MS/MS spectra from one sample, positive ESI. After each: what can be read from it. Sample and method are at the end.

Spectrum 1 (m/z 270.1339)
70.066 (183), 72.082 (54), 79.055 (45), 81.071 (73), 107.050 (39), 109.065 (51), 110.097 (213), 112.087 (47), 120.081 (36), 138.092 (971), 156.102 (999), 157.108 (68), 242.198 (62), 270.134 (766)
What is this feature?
Likely formula C13H19NO5 ([M+H]+, ion C13H20NO5+). (p = 0.80). Collision energy 27.5.
Peak formulas, by exact mass: 70.066: C4H8N+; 72.082: C4H10N+; 79.055: C6H7+; 81.071: C6H9+; 109.065: C7H9O+; 110.097: C7H12N+; 138.092: C8H12NO+; 156.102: C8H14NO2+; 270.134: precursor

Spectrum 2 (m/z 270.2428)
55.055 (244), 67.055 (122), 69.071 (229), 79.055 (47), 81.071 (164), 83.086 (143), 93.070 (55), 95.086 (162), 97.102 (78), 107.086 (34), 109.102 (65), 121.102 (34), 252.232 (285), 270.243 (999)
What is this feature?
Composition C16H32NO2+; not identified further. Class: Fatty Acyls. (p = 1.00). Collision energy 27.5.
Peak formulas, by exact mass: 55.055: C4H7+; 67.055: C5H7+; 69.071: C5H9+; 79.055: C6H7+; 81.071: C6H9+; 83.086: C6H11+; 93.070: C7H9+; 95.086: C7H11+; 97.102: C7H13+; 107.086: C8H11+; 109.102: C8H13+; 121.102: C9H13+; 252.232: C16H30NO+ (H2O lost); 270.243: precursor

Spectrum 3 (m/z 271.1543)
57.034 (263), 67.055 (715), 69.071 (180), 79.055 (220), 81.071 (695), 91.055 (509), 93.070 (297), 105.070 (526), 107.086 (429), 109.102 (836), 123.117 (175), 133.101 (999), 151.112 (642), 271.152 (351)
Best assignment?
Composition C14H23O5+; not identified further. (p = 0.99). Collision energy 27.5.
Peak formulas, by exact mass: 57.034: C3H5O+; 67.055: C5H7+; 69.071: C5H9+; 79.055: C6H7+; 81.071: C6H9+; 91.055: C7H7+; 93.070: C7H9+; 105.070: C8H9+; 107.086: C8H11+; 109.102: C8H13+; 123.117: C9H15+; 133.101: C10H13+; 151.112: C10H15O+

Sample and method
Study organism: Lycium chinense
Instrument: Q Exactive
Dataset: Reference metabolome of Lycium chinense, several tissues, redundant spectra removed
